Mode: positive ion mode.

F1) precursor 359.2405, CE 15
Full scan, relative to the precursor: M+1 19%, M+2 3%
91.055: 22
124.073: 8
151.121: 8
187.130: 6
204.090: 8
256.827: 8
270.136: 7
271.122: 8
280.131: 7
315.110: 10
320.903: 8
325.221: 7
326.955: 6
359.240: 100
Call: No annotation. It comes off at 10.3 min.

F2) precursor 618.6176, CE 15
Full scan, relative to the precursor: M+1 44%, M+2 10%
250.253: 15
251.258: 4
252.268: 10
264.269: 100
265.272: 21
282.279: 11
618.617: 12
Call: Composition C41H80NO2+; not identified further. Likely class: Sphingolipids. It comes off at 9.8 min.
Peaks:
250.253 C17H32N+
252.268 C17H34N+
264.269 C18H34N+
282.279 C18H36NO+
618.617 C41H80NO2+ precursor

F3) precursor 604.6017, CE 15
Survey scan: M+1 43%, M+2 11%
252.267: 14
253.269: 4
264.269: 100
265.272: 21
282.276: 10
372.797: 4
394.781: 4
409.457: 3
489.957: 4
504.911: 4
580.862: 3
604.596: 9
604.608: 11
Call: Lipid: Cer 18:1;O2/22:0 (C40H79NO3, [M+H-H2O]+). It comes off at 12.6 min.
Peaks:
252.267 C17H34N+
264.269 C18H34N+
604.596 C40H78NO2+ precursor
604.608 C40H78NO2+ precursor

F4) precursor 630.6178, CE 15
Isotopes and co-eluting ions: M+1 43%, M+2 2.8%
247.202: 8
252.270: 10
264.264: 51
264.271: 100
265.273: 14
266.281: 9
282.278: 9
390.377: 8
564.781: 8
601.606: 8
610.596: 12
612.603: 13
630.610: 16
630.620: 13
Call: ceramide; Cer 18:1;O2/24:1; C42H81NO3; [M+H-H2O]+. It comes off at 12.5 min.
Peaks:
252.270 C17H34N+
264.271 C18H34N+
282.278 C18H36NO+
390.377 C26H48NO+
612.603 C42H78NO+ loss of H2O
630.620 C42H80NO2+ precursor

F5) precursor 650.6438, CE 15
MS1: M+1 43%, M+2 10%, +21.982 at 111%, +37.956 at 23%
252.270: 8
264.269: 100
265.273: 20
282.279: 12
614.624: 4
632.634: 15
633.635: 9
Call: Level 3: Cer 18:1;O2/24:0 | C42H83NO3 | [M+H]+. It comes off at 11.5 min.
Peaks:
252.270 C17H34N+
264.269 C18H34N+
282.279 C18H36NO+
614.624 C42H80NO+ loss of 2 H2O
632.634 C42H82NO2+ loss of H2O

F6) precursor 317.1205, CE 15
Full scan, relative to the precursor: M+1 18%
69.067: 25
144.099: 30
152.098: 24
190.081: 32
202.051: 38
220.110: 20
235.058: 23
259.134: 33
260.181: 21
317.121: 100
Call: No annotation. It comes off at 11.9 min.

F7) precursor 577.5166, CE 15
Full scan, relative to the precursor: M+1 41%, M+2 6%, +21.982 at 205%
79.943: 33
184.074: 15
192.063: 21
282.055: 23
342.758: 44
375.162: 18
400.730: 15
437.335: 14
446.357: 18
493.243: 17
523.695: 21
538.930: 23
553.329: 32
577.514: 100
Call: No confident match or formula. It comes off at 12.1 min.

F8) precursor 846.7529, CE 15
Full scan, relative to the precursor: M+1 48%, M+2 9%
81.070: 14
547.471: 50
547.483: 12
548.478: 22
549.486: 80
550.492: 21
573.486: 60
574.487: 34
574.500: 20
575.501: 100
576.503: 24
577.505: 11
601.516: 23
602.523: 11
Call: Composition C53H100NO6+; not identified further. Likely class: Glycerolipids. It comes off at 11.4 min.
Peaks:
81.070 C6H9+
547.471 C35H63O4+
549.486 C35H65O4+
573.486 C37H65O4+
574.487 C36H64NO4+
574.500 C33H68NO6+
575.501 C37H67O4+
601.516 C39H69O4+

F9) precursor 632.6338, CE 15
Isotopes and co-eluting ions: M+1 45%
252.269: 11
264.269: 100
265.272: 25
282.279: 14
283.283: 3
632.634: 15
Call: Composition C42H82NO2+; not identified further. Likely class: Sphingolipids. May be an in-source fragment of F5. It comes off at 11.5 min.
Peaks:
252.269 C17H34N+
264.269 C18H34N+
282.279 C18H36NO+
632.634 C42H82NO2+ precursor

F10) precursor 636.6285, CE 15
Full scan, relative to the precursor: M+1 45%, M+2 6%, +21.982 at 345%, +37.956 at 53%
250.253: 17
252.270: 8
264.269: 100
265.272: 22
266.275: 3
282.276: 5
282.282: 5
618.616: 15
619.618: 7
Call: Fragments are those of a ceramide. Mass fits Cer 18:1;O2/23:0, C41H81NO3, as [M+H]+. It comes off at 9.8 min.
Peaks:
250.253 C17H32N+
252.270 C17H34N+
264.269 C18H34N+
618.616 C41H80NO2+ loss of H2O

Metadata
Mass spectrometer: Waters SYNAPT G2-S
